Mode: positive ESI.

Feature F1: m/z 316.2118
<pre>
#1 [81.0700:43] [C6H9+]
#2 [95.0855:90] [C7H11+]
#3 [97.0648:53] [C6H9O+]
#4 [99.0440:85] [C5H7O2+]
#5 [99.0804:50] [C6H11O+]
#6 [101.0597:59] [C5H9O2+]
#7 [107.0855:50] [C8H11+]
#8 [109.0648:35] [C7H9O+]
#9 [119.0855:47] [C9H11+ (loss of C7H19NO5)]
#10 [121.1011:63]
#11 [123.0804:100]
#12 [133.1012:41]
#13 [141.0909:56] [C8H13O2+ (loss of C8H17NO3)]
#14 [163.1118:37] [C11H15O+ (loss of C5H15NO4)]
</pre>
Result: The ion is C16H30NO5+. Confidence 1.00. It comes off at 7.9 min.

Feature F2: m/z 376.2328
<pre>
#1 [81.0700:12] [C6H9+]
#2 [95.0855:15] [C7H11+]
#3 [97.0648:35] [C6H9O+]
#4 [99.0441:28] [C5H7O2+]
#5 [99.0804:18] [C6H11O+]
#6 [101.0597:14] [C5H9O2+]
#7 [107.0855:15] [C8H11+]
#8 [109.0648:15] [C7H9O+]
#9 [109.1013:15] [C8H13+]
#10 [111.0804:31] [C7H11O+]
#11 [113.0597:100] [C6H9O2+]
#12 [121.1012:13]
#13 [123.0804:18]
#14 [125.0960:16] [C8H13O+]
</pre>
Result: C18H34NO7+; most likely C18H30O7 as [M+NH4]+. No structure assigned. Confidence 0.91. It comes off at 7.9 min.

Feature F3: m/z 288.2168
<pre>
#1 [85.0649:51] [C5H9O+]
#2 [95.0855:30] [C7H11+ (loss of C8H19NO4)]
#3 [109.1012:88] [C8H13+ (loss of C7H17NO4)]
#4 [111.0804:28] [C7H11O+ (loss of C8H19NO3)]
#5 [119.0855:29] [C9H11+ (loss of C6H19NO4)]
#6 [121.1011:24]
#7 [149.1325:100] [C11H17+ (loss of C4H13NO4)]
#8 [189.1637:56] [C14H21+ (loss of CH9NO4)]
#9 [207.1744:46] [C14H23O+ (loss of CH7NO3)]
#10 [217.1588:58] [C15H21O+ (loss of H9NO3)]
#11 [225.1850:56] [C14H25O2+ (loss of CH5NO2)]
#12 [235.1694:44] [C15H23O2+ (loss of 2 H2O + NH3)]
#13 [253.1799:78] [C15H25O3+ (loss of H2O + NH3)]
#14 [271.1904:37] [C15H27O4+ (loss of NH3)]
</pre>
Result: C15H30NO4+; most likely C15H26O4 as [M+NH4]+. No structure assigned. Confidence 0.97. It comes off at 7.9 min.

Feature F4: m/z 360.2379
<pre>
#1 [81.0700:62] [C6H9+]
#2 [95.0855:60] [C7H11+]
#3 [97.0648:82] [C6H9O+]
#4 [99.0441:65] [C5H7O2+]
#5 [99.0804:77] [C6H11O+]
#6 [101.0597:61] [C5H9O2+]
#7 [107.0855:40] [C8H11+]
#8 [109.0648:100] [C7H9O+]
#9 [109.1011:43] [C8H13+]
#10 [113.0596:54] [C6H9O2+]
#11 [121.1011:86]
#12 [123.0804:57]
#13 [125.0961:40] [C8H13O+]
#14 [127.0753:39] [C7H11O2+]
</pre>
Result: The ion is C18H34NO6+. Confidence 0.94. It comes off at 7.9 min.

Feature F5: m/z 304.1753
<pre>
#1 [79.0544:10] [C6H7+]
#2 [81.0701:12] [C6H9+]
#3 [83.0493:40] [C5H7O+]
#4 [85.0285:65] [C4H5O2+]
#5 [95.0855:18] [C7H11+]
#6 [97.0648:47] [C6H9O+]
#7 [99.0440:100] [C5H7O2+]
#8 [101.0597:17] [C5H9O2+]
#9 [109.1012:14] [C8H13+ (loss of C6H13NO6)]
#10 [111.0804:42] [C7H11O+ (loss of C7H15NO5)]
#11 [113.0596:25] [C6H9O2+ (loss of C8H17NO4)]
#12 [123.0804:31]
#13 [125.0597:21] [C7H9O2+ (loss of C7H17NO4)]
#14 [137.0961:12]
</pre>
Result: The ion is C14H26NO6+. Confidence 0.99. It comes off at 7.9 min.

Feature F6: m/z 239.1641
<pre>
#1 [81.0700:44] [C6H9+ (loss of C8H14O3)]
#2 [95.0855:77] [C7H11+ (loss of C7H12O3)]
#3 [107.0855:58] [C8H11+ (loss of C6H12O3)]
#4 [119.0855:84] [C9H11+ (loss of C5H12O3)]
#5 [121.1011:95]
#6 [123.0804:84]
#7 [133.1011:43]
#8 [135.1167:50] [C10H15+ (loss of C4H8O3)]
#9 [141.0909:43] [C8H13O2+ (loss of C6H10O)]
#10 [161.1324:100] [C12H17+ (loss of C2H6O3)]
#11 [163.1117:51] [C11H15O+ (loss of C3H8O2)]
#12 [175.1481:55] [C13H19+ (loss of CH2O2 + H2O)]
#13 [179.1430:62] [C12H19O+ (loss of C2H4O2)]
#14 [221.1536:52] [C14H21O2+ (loss of H2O)]
</pre>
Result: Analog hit: Walleminone | C=C1CC(O)C(O)C(C)C(=O)CC2C1CC2(C)C | [M+H]+ | delta -14.0157 | -CH2. Likely C14H22O3, observed as [M+H]+. Probably one CH2 fewer (demethylated form or lower homolog); the site is not known. The formula is firmer than the structure. It comes off at 7.9 min.

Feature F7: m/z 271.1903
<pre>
#1 [95.0854:35] [C7H11+ (loss of C8H16O4)]
#2 [107.0855:31] [C8H11+ (loss of C7H16O4)]
#3 [109.1012:83] [C8H13+ (loss of C7H14O4)]
#4 [119.0855:38] [C9H11+ (loss of C6H16O4)]
#5 [121.1011:38]
#6 [133.1011:28]
#7 [149.1324:100] [C11H17+ (loss of C4H10O4)]
#8 [189.1636:55] [C14H21+ (loss of CH6O4)]
#9 [207.1744:38] [C14H23O+ (loss of CH2O2 + H2O)]
#10 [217.1588:33] [C15H21O+ (loss of 3 H2O)]
#11 [225.1848:27] [C14H25O2+ (loss of CH2O2)]
#12 [235.1694:30] [C15H23O2+ (loss of 2 H2O)]
#13 [253.1798:30] [C15H25O3+ (loss of H2O)]
#14 [271.1891:30] [precursor]
</pre>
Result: The ion is C15H27O4+. Confidence 1.00. It comes off at 7.9 min.

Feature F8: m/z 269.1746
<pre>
#1 [95.0855:52] [C7H11+ (loss of C8H14O4)]
#2 [109.1011:18] [C8H13+ (loss of C7H12O4)]
#3 [121.1011:22]
#4 [123.0804:25]
#5 [141.0910:16] [C8H13O2+ (loss of C7H12O2)]
#6 [149.1325:17] [C11H17+ (loss of C4H8O4)]
#7 [187.1480:18] [C14H19+ (loss of CH6O4)]
#8 [197.1324:28] [C15H17+ (loss of H8O4)]
#9 [205.1587:100] [C14H21O+ (loss of CH2O2 + H2O)]
#10 [215.1431:64] [C15H19O+ (loss of 3 H2O)]
#11 [223.1693:56] [C14H23O2+ (loss of CH2O2)]
#12 [233.1536:99] [C15H21O2+ (loss of 2 H2O)]
#13 [251.1642:49] [C15H23O3+ (loss of H2O)]
#14 [269.1749:17] [precursor]
</pre>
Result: The ion is C15H25O4+. Confidence 0.99. It comes off at 8.0 min.

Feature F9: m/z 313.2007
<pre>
#1 [95.0855:67] [C7H11+]
#2 [109.0648:68] [C7H9O+]
#3 [109.1012:77] [C8H13+]
#4 [111.0803:51] [C7H11O+]
#5 [121.1011:50]
#6 [123.0804:66]
#7 [123.1167:59]
#8 [169.0860:50] [C9H13O3+ (loss of C8H16O2)]
#9 [207.1743:53] [C14H23O+ (loss of C3H6O4)]
#10 [241.1588:72] [C17H21O+ (loss of H8O4)]
#11 [249.1850:93] [C16H25O2+ (loss of CH2O2 + H2O)]
#12 [259.1693:93] [C17H23O2+ (loss of 3 H2O)]
#13 [277.1799:100] [C17H25O3+ (loss of 2 H2O)]
#14 [295.1904:62] [C17H27O4+ (loss of H2O)]
</pre>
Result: The ion is C17H29O5+. Confidence 0.99. It comes off at 8.0 min.

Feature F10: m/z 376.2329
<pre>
#1 [85.0649:19] [C5H9O+]
#2 [95.0855:24] [C7H11+]
#3 [97.0648:50] [C6H9O+]
#4 [99.0441:50] [C5H7O2+]
#5 [101.0597:18] [C5H9O2+]
#6 [107.0855:22] [C8H11+]
#7 [109.0648:18] [C7H9O+]
#8 [109.1012:20] [C8H13+]
#9 [111.0804:38] [C7H11O+]
#10 [113.0597:100] [C6H9O2+]
#11 [121.1012:19]
#12 [123.0804:22]
#13 [125.0961:23] [C8H13O+]
#14 [127.0754:16] [C7H11O2+]
</pre>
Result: C18H34NO7+; most likely C18H30O7 as [M+NH4]+. No structure assigned. Confidence 0.92. It comes off at 8.0 min.

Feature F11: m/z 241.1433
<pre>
#1 [85.0284:22] [C4H5O2+ (loss of C9H16O2)]
#2 [95.0854:12] [C7H11+ (loss of C6H10O4)]
#3 [107.0854:16] [C8H11+ (loss of C5H10O4)]
#4 [109.1011:18] [C8H13+ (loss of C5H8O4)]
#5 [121.1011:18]
#6 [123.1167:18]
#7 [135.1167:23] [C10H15+ (loss of C3H6O4)]
#8 [145.1011:42] [C11H13+ (loss of C2H8O4)]
#9 [149.1324:9] [C11H17+ (loss of C2H4O4)]
#10 [163.1116:38] [C11H15O+ (loss of C2H6O3)]
#11 [163.1480:15] [C12H19+ (loss of CH2O4)]
#12 [191.1065:100] [C12H15O2+ (loss of CH6O2)]
#13 [199.1691:10]
#14 [227.1277:11] [C12H19O4+ (loss of CH2)]
</pre>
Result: C13H21O4+; most likely C13H20O4 as [M+H]+. No structure assigned. Confidence 0.87. It comes off at 8.0 min.

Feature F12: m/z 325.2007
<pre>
#1 [95.0855:41] [C7H11+]
#2 [107.0856:40] [C8H11+]
#3 [109.1012:61] [C8H13+]
#4 [121.1011:36]
#5 [123.0804:74]
#6 [137.0961:44]
#7 [179.1065:40] [C11H15O2+ (loss of C7H14O3)]
#8 [218.9788:58]
#9 [261.1849:57] [C17H25O2+ (loss of CH2O2 + H2O)]
#10 [271.1692:55] [C18H23O2+ (loss of 3 H2O)]
#11 [279.1957:41] [C17H27O3+ (loss of CH2O2)]
#12 [289.1795:92] [C18H25O3+ (loss of 2 H2O)]
#13 [307.1901:61] [C18H27O4+ (loss of H2O)]
#14 [325.1990:100] [precursor]
</pre>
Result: The ion is C18H29O5+. Confidence 1.00. It comes off at 8.0 min.

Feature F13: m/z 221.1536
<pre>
#1 [95.0855:36] [C7H11+ (loss of C7H10O2)]
#2 [99.0440:52] [C5H7O2+ (loss of C9H14)]
#3 [107.0855:45] [C8H11+ (loss of C6H10O2)]
#4 [119.0855:62] [C9H11+ (loss of C5H10O2)]
#5 [121.1012:44]
#6 [123.0804:40]
#7 [133.1012:62]
#8 [147.1167:47] [C11H15+ (loss of C3H6O2)]
#9 [161.1325:52] [C12H17+ (loss of C2H4O2)]
#10 [163.1118:56] [C11H15O+ (loss of C3H6O)]
#11 [175.1482:86] [C13H19+ (loss of CH2O2)]
#12 [179.1066:49] [C11H15O2+ (loss of C3H6)]
#13 [203.1431:49] [C14H19O+ (loss of H2O)]
#14 [221.1535:100] [precursor]
</pre>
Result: The ion is C14H21O2+. Confidence 1.00. It comes off at 8.0 min.

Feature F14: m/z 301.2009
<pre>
#1 [95.0855:34] [C7H11+]
#2 [107.0855:22] [C8H11+ (loss of C8H18O5)]
#3 [109.1012:47] [C8H13+ (loss of C8H16O5)]
#4 [111.1168:49] [C8H15+ (loss of C8H14O5)]
#5 [121.1011:28]
#6 [125.0961:28] [C8H13O+ (loss of C8H16O4)]
#7 [135.1168:19] [C10H15+ (loss of C6H14O5)]
#8 [143.1066:42] [C8H15O2+ (loss of C8H14O3)]
#9 [151.1481:100] [C11H19+ (loss of C5H10O5)]
#10 [171.1017:33] [C9H15O3+ (loss of C7H14O2)]
#11 [191.1793:75] [C14H23+ (loss of C2H6O5)]
#12 [209.1900:100] [C14H25O+ (loss of C2H4O4)]
#13 [219.1744:39] [C15H23O+ (loss of CH6O4)]
#14 [237.1849:51] [C15H25O2+ (loss of CH2O2 + H2O)]
</pre>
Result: C16H29O5+; most likely C16H28O5 as [M+H]+. No structure assigned. Confidence 0.88. It comes off at 8.0 min.

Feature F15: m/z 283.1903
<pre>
#1 [95.0855:72] [C7H11+ (loss of C9H16O4)]
#2 [107.0855:61] [C8H11+ (loss of C8H16O4)]
#3 [109.1012:100] [C8H13+ (loss of C8H14O4)]
#4 [111.0440:65] [C6H7O2+ (loss of C10H20O2)]
#5 [111.1168:46] [C8H15+ (loss of C8H12O4)]
#6 [121.1011:66]
#7 [123.0803:40]
#8 [125.0960:40] [C8H13O+ (loss of C8H14O3)]
#9 [137.0961:59]
#10 [151.1481:69] [C11H19+ (loss of C5H8O4)]
#11 [191.1794:49] [C14H23+ (loss of C2H4O4)]
#12 [219.1744:80] [C15H23O+ (loss of CH2O2 + H2O)]
#13 [237.1849:58] [C15H25O2+ (loss of CH2O2)]
#14 [247.1693:58] [C16H23O2+ (loss of 2 H2O)]
</pre>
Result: C16H27O4+; most likely C16H26O4 as [M+H]+. No structure assigned. Confidence 0.86. It comes off at 8.1 min.

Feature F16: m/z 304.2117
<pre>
#1 [81.0700:14] [C6H9+]
#2 [83.0856:31] [C6H11+]
#3 [95.0855:17] [C7H11+]
#4 [99.0441:100] [C5H7O2+]
#5 [99.0804:10] [C6H11O+]
#6 [101.0597:13] [C5H9O2+]
#7 [107.0855:9] [C8H11+ (loss of C7H19NO5)]
#8 [109.1012:33] [C8H13+ (loss of C7H17NO5)]
#9 [111.0804:9] [C7H11O+ (loss of C8H19NO4)]
#10 [113.0597:19] [C6H9O2+ (loss of C9H21NO3)]
#11 [121.1012:8]
#12 [123.0804:11]
#13 [123.1168:22]
#14 [209.1536:9] [C13H21O2+ (loss of C2H9NO3)]
</pre>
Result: The ion is C15H30NO5+. Confidence 1.00. It comes off at 8.1 min.

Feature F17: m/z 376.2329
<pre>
#1 [85.0649:16] [C5H9O+]
#2 [93.0699:17] [C7H9+]
#3 [95.0855:22] [C7H11+]
#4 [97.0648:57] [C6H9O+]
#5 [99.0441:55] [C5H7O2+]
#6 [101.0597:18] [C5H9O2+]
#7 [107.0856:21] [C8H11+]
#8 [109.1013:21] [C8H13+]
#9 [111.0804:46] [C7H11O+]
#10 [113.0597:100] [C6H9O2+]
#11 [121.1012:21]
#12 [123.0805:24]
#13 [125.0961:19] [C8H13O+]
#14 [131.0704:19] [C6H11O3+]
</pre>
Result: C18H34NO7+; most likely C18H30O7 as [M+NH4]+. No structure assigned. Confidence 0.92. It comes off at 8.1 min.

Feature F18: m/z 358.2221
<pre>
#1 [95.0855:28] [C7H11+]
#2 [97.0648:97] [C6H9O+]
#3 [99.0440:40] [C5H7O2+]
#4 [99.0804:29] [C6H11O+]
#5 [107.0855:35] [C8H11+]
#6 [109.1012:27] [C8H13+]
#7 [111.0804:27] [C7H11O+]
#8 [113.0597:100] [C6H9O2+]
#9 [123.0804:45]
#10 [127.0752:34] [C7H11O2+]
#11 [137.0960:26]
#12 [245.1537:41] [C16H21O2+ (loss of C2H11NO4)]
#13 [263.1642:47] [C16H23O3+ (loss of C2H9NO3)]
#14 [341.1964:27] [C18H29O6+ (loss of NH3)]
</pre>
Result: C18H32NO6+; most likely C18H28O6 as [M+NH4]+. No structure assigned. Confidence 0.87. It comes off at 8.1 min.

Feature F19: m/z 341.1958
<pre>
#1 [95.0855:45] [C7H11+]
#2 [97.0648:100] [C6H9O+]
#3 [99.0441:27] [C5H7O2+]
#4 [99.0804:22] [C6H11O+]
#5 [107.0855:28] [C8H11+]
#6 [109.0649:23] [C7H9O+]
#7 [109.1012:43] [C8H13+]
#8 [111.0804:22] [C7H11O+]
#9 [113.0597:55] [C6H9O2+]
#10 [115.0754:19] [C6H11O2+]
#11 [121.1011:28]
#12 [123.0804:56]
#13 [137.0961:30]
#14 [141.0910:19] [C8H13O2+]
</pre>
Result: Best ion formula, uncertain: C18H29O6+. Confidence 0.80. It comes off at 8.1 min.

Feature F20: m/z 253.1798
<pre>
#1 [95.0855:92] [C7H11+ (loss of C8H14O3)]
#2 [99.0440:69] [C5H7O2+ (loss of C10H18O)]
#3 [107.0855:100] [C8H11+ (loss of C7H14O3)]
#4 [109.0648:57] [C7H9O+ (loss of C8H16O2)]
#5 [109.1012:84] [C8H13+ (loss of C7H12O3)]
#6 [119.0855:67] [C9H11+ (loss of C6H14O3)]
#7 [121.1011:79]
#8 [123.0804:82]
#9 [133.1011:62]
#10 [139.0753:75] [C8H11O2+ (loss of C7H14O)]
#11 [175.1118:61] [C12H15O+ (loss of C3H10O2)]
#12 [175.1481:62] [C13H19+ (loss of C2H6O3)]
#13 [235.1693:73] [C15H23O2+ (loss of H2O)]
#14 [253.1794:77] [precursor]
</pre>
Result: The ion is C15H25O3+. Confidence 1.00. It comes off at 8.1 min.

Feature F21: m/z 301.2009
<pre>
#1 [95.0855:35] [C7H11+]
#2 [107.0855:23] [C8H11+ (loss of C8H18O5)]
#3 [109.1012:47] [C8H13+ (loss of C8H16O5)]
#4 [111.0440:23] [C6H7O2+ (loss of C10H22O3)]
#5 [111.1168:49] [C8H15+ (loss of C8H14O5)]
#6 [121.1011:33]
#7 [125.0961:28] [C8H13O+ (loss of C8H16O4)]
#8 [143.1066:47] [C8H15O2+ (loss of C8H14O3)]
#9 [151.1481:88] [C11H19+ (loss of C5H10O5)]
#10 [171.1016:42] [C9H15O3+ (loss of C7H14O2)]
#11 [191.1793:72] [C14H23+ (loss of C2H6O5)]
#12 [209.1899:100] [C14H25O+ (loss of C2H4O4)]
#13 [219.1744:41] [C15H23O+ (loss of CH6O4)]
#14 [237.1848:56] [C15H25O2+ (loss of CH2O2 + H2O)]
</pre>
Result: C16H29O5+; most likely C16H28O5 as [M+H]+. No structure assigned. Confidence 0.88. It comes off at 8.1 min.

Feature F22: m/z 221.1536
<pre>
#1 [95.0854:38] [C7H11+ (loss of C7H10O2)]
#2 [107.0854:55] [C8H11+ (loss of C6H10O2)]
#3 [119.0855:71] [C9H11+ (loss of C5H10O2)]
#4 [121.1011:52]
#5 [123.0803:64]
#6 [133.1011:48]
#7 [147.1167:35] [C11H15+ (loss of C3H6O2)]
#8 [161.1324:71] [C12H17+ (loss of C2H4O2)]
#9 [163.1117:66] [C11H15O+ (loss of C3H6O)]
#10 [175.1480:80] [C13H19+ (loss of CH2O2)]
#11 [179.1429:89] [C12H19O+ (loss of C2H2O)]
#12 [185.1324:66] [C14H17+ (loss of 2 H2O)]
#13 [203.1430:66] [C14H19O+ (loss of H2O)]
#14 [221.1535:100] [precursor]
</pre>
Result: The ion is C14H21O2+. Confidence 1.00. It comes off at 8.1 min.

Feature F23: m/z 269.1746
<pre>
#1 [95.0855:54] [C7H11+ (loss of C8H14O4)]
#2 [107.0855:50] [C8H11+ (loss of C7H14O4)]
#3 [109.1012:76] [C8H13+ (loss of C7H12O4)]
#4 [115.0753:40]
#5 [121.1010:53]
#6 [123.0803:70]
#7 [135.1167:46] [C10H15+ (loss of C5H10O4)]
#8 [137.0960:52]
#9 [191.1429:55] [C13H19O+ (loss of C2H6O3)]
#10 [193.1221:44] [C12H17O2+ (loss of C3H8O2)]
#11 [205.1586:45] [C14H21O+ (loss of CH2O2 + H2O)]
#12 [223.1692:100] [C14H23O2+ (loss of CH2O2)]
#13 [233.1536:63] [C15H21O2+ (loss of 2 H2O)]
#14 [251.1641:98] [C15H23O3+ (loss of H2O)]
</pre>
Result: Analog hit: Dihydroartemisinin | CC1CCC2C(C)C(O)OC3OC4(C)CCC1C32OO4 | [M+H-H2O]+ | delta +2.0157 | +H2. Ion formula C15H25O4+. Treat the relationship as a lead only. It comes off at 8.2 min.

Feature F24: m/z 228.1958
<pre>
#1 [81.0700:44] [C6H9+ (loss of C7H17NO2)]
#2 [83.0856:39] [C6H11+ (loss of C7H15NO2)]
#3 [93.0698:13] [C7H9+ (loss of C6H17NO2)]
#4 [95.0855:100] [C7H11+ (loss of C6H15NO2)]
#5 [97.1011:27] [C7H13+ (loss of C6H13NO2)]
#6 [109.1012:66] [C8H13+ (loss of C5H13NO2)]
#7 [111.0804:11] [C7H11O+ (loss of C6H15NO)]
#8 [119.0855:17] [C9H11+ (loss of C4H15NO2)]
#9 [133.1011:22]
#10 [147.1167:13] [C11H15+ (loss of C2H11NO2)]
#11 [151.1481:11] [C11H19+ (loss of C2H7NO2)]
#12 [175.1481:68] [C13H19+ (loss of 2 H2O + NH3)]
#13 [193.1586:26] [C13H21O+ (loss of H2O + NH3)]
#14 [228.1958:10] [precursor]
</pre>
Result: The ion is C13H26NO2+. Class: Fatty Acyls. Confidence 1.00. It comes off at 8.2 min.

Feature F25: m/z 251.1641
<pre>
#1 [81.0700:36] [C6H9+ (loss of C9H14O3)]
#2 [95.0855:53] [C7H11+ (loss of C8H12O3)]
#3 [107.0855:53] [C8H11+ (loss of C7H12O3)]
#4 [109.1012:62] [C8H13+ (loss of C7H10O3)]
#5 [119.0855:39] [C9H11+ (loss of C6H12O3)]
#6 [121.1011:60]
#7 [123.0804:100]
#8 [137.0961:36]
#9 [147.1169:37] [C11H15+ (loss of C4H8O3)]
#10 [159.1169:36] [C12H15+ (loss of C3H8O3)]
#11 [173.1325:43] [C13H17+ (loss of C2H6O3)]
#12 [191.1430:44] [C13H19O+ (loss of C2H4O2)]
#13 [233.1536:46] [C15H21O2+ (loss of H2O)]
#14 [251.1638:68] [precursor]
</pre>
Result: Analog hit: Dihydroartemisinin | CC1CCC2C(C)C(O)OC3OC4(C)CCC1C32OO4 | [M+H-2H2O]+ | delta +2.0157 | +H2. That gives C15H23O3+. Reads as two more hydrogens (a reduced form). The link is tentative. Possibly an in-source product of F23. It comes off at 8.2 min.

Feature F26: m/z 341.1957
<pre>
#1 [95.0855:61] [C7H11+]
#2 [97.0648:100] [C6H9O+]
#3 [99.0804:30] [C6H11O+]
#4 [107.0855:30] [C8H11+]
#5 [109.0648:27] [C7H9O+]
#6 [109.1011:48] [C8H13+]
#7 [111.0803:24] [C7H11O+]
#8 [113.0597:39] [C6H9O2+]
#9 [115.0754:24] [C6H11O2+]
#10 [121.1012:38]
#11 [123.0804:76]
#12 [137.0961:34]
#13 [141.0909:32] [C8H13O2+]
#14 [341.1976:29] [precursor]
</pre>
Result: Best ion formula, uncertain: C18H29O6+. Confidence 0.80. It comes off at 8.2 min.

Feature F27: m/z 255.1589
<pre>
#1 [79.0543:13] [C6H7+ (loss of C8H16O4)]
#2 [95.0855:51] [C7H11+ (loss of C7H12O4)]
#3 [97.0647:100] [C6H9O+ (loss of C8H14O3)]
#4 [99.0440:43] [C5H7O2+ (loss of C9H16O2)]
#5 [99.0803:18] [C6H11O+ (loss of C8H12O3)]
#6 [101.0596:9] [C5H9O2+ (loss of C9H14O2)]
#7 [107.0854:9] [C8H11+ (loss of C6H12O4)]
#8 [109.1011:24] [C8H13+ (loss of C6H10O4)]
#9 [119.0855:10] [C9H11+ (loss of C5H12O4)]
#10 [121.1011:11]
#11 [123.0803:50]
#12 [137.0960:26]
#13 [141.0909:15] [C8H13O2+ (loss of C6H10O2)]
#14 [159.1168:11] [C12H15+ (loss of C2H8O4)]
</pre>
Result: The ion is C14H23O4+. Confidence 0.99. It comes off at 8.2 min.

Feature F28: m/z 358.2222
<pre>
#1 [95.0855:43] [C7H11+]
#2 [97.0648:100] [C6H9O+]
#3 [99.0440:40] [C5H7O2+]
#4 [109.0648:38] [C7H9O+]
#5 [109.1012:34] [C8H13+]
#6 [111.0804:21] [C7H11O+]
#7 [113.0597:43] [C6H9O2+]
#8 [115.0753:24] [C6H11O2+]
#9 [121.1012:27]
#10 [123.0804:61]
#11 [127.0753:24] [C7H11O2+]
#12 [137.0961:33]
#13 [169.0859:37] [C9H13O3+ (loss of C9H19NO3)]
#14 [341.1961:39] [C18H29O6+ (loss of NH3)]
</pre>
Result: C18H32NO6+; most likely C18H28O6 as [M+NH4]+. No structure assigned. Confidence 0.77. It comes off at 8.3 min.

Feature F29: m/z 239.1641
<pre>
#1 [95.0854:39] [C7H11+ (loss of C7H12O3)]
#2 [107.0854:30] [C8H11+ (loss of C6H12O3)]
#3 [109.1011:27] [C8H13+ (loss of C6H10O3)]
#4 [111.0440:31] [C6H7O2+ (loss of C8H16O)]
#5 [121.0647:35] [C8H9O+ (loss of C6H14O2)]
#6 [121.1011:32]
#7 [123.0803:46]
#8 [145.1011:40] [C11H13+ (loss of C3H10O3)]
#9 [161.1324:65] [C12H17+ (loss of C2H6O3)]
#10 [163.1116:29] [C11H15O+ (loss of C3H8O2)]
#11 [179.1429:76] [C12H19O+ (loss of C2H4O2)]
#12 [203.1430:100] [C14H19O+ (loss of 2 H2O)]
#13 [221.1536:55] [C14H21O2+ (loss of H2O)]
#14 [239.1640:29] [precursor]
</pre>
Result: Level 3: related to the [M+H-H2O]+ ion of 5-hydroxyculmorin, CC1(C)C(O)CCC2(C)C3C(O)CC2(C)C(O)C31, with +O -CH2 (+1.9793 Da). That gives C14H23O3+. The link is tentative. It comes off at 8.3 min.

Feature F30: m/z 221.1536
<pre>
#1 [95.0855:26] [C7H11+ (loss of C7H10O2)]
#2 [107.0855:32] [C8H11+ (loss of C6H10O2)]
#3 [109.1012:20] [C8H13+ (loss of C6H8O2)]
#4 [119.0855:26] [C9H11+ (loss of C5H10O2)]
#5 [121.1012:38]
#6 [123.0804:100]
#7 [137.0961:21]
#8 [161.1324:35] [C12H17+ (loss of C2H4O2)]
#9 [163.1118:28] [C11H15O+ (loss of C3H6O)]
#10 [175.1482:30] [C13H19+ (loss of CH2O2)]
#11 [179.1430:28] [C12H19O+ (loss of C2H2O)]
#12 [185.1325:20] [C14H17+ (loss of 2 H2O)]
#13 [203.1431:28] [C14H19O+ (loss of H2O)]
#14 [221.1533:43] [precursor]
</pre>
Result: The ion is C14H21O2+. Confidence 1.00. It comes off at 8.3 min.

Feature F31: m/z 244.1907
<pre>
#1 [81.0700:7] [C6H9+ (loss of C7H17NO3)]
#2 [83.0856:9] [C6H11+ (loss of C7H15NO3)]
#3 [93.0698:8] [C7H9+ (loss of C6H17NO3)]
#4 [107.0855:7] [C8H11+ (loss of C5H15NO3)]
#5 [121.1011:5]
#6 [149.1324:31] [C11H17+ (loss of C2H9NO3)]
#7 [159.1168:6] [C12H15+ (loss of CH11NO3)]
#8 [166.1307:5]
#9 [166.1590:23] [C11H20N+ (loss of C2H6O3)]
#10 [167.1430:14] [C11H19O+ (loss of C2H7NO2)]
#11 [184.1695:5] [C11H22NO+ (loss of C2H4O2)]
#12 [194.1256:8]
#13 [194.1538:5] [C12H20NO+ (loss of CH6O2)]
#14 [212.1644:100] [C12H22NO2+ (loss of CH4O)]
</pre>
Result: C13H26NO3+; most likely C13H25NO3 as [M+H]+. No structure assigned. Class: Fatty Acyls. Confidence 1.00. It comes off at 8.3 min.

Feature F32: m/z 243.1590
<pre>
#1 [95.0855:8] [C7H11+ (loss of C6H12O4)]
#2 [105.0698:8] [C8H9+ (loss of C5H14O4)]
#3 [107.0854:16] [C8H11+ (loss of C5H12O4)]
#4 [121.1011:12]
#5 [123.1167:13]
#6 [137.1324:13] [C10H17+ (loss of C3H6O4)]
#7 [147.1167:56] [C11H15+ (loss of C2H8O4)]
#8 [165.1273:78] [C11H17O+ (loss of C2H6O3)]
#9 [175.1116:12] [C12H15O+ (loss of CH8O3)]
#10 [193.1222:100] [C12H17O2+ (loss of CH6O2)]
#11 [197.1532:7] [C12H21O2+ (loss of CH2O2)]
#12 [225.1483:7] [C13H21O3+ (loss of H2O)]
#13 [226.2165:7]
#14 [229.1434:13] [C12H21O4+ (loss of CH2)]
</pre>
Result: The ion is C13H23O4+. Confidence 1.00. It comes off at 8.3 min.

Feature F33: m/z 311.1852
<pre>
#1 [95.0855:60] [C7H11+]
#2 [97.0648:54] [C6H9O+]
#3 [107.0855:56] [C8H11+]
#4 [109.0648:34] [C7H9O+]
#5 [109.1011:66] [C8H13+]
#6 [111.0803:43] [C7H11O+]
#7 [113.0597:46] [C6H9O2+ (loss of C11H18O3)]
#8 [121.1011:53]
#9 [123.0804:100]
#10 [137.0960:48]
#11 [209.1170:38] [C12H17O3+ (loss of C5H10O2)]
#12 [265.1798:86] [C16H25O3+ (loss of CH2O2)]
#13 [293.1746:35] [C17H25O4+ (loss of H2O)]
#14 [311.1834:43] [precursor]
</pre>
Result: Best ion formula, uncertain: C17H27O5+. Confidence 0.59. It comes off at 8.3 min.

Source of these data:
Source given for the study: environmental samples
MS platform: Q Exactive
Preparation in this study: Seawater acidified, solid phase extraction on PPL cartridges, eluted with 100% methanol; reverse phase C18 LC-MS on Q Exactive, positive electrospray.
Extract: solid phase extraction (PPL), methanol
Material: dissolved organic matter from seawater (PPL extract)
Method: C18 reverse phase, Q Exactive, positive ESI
Project: Lab ETNP 2017 and 2018
Repository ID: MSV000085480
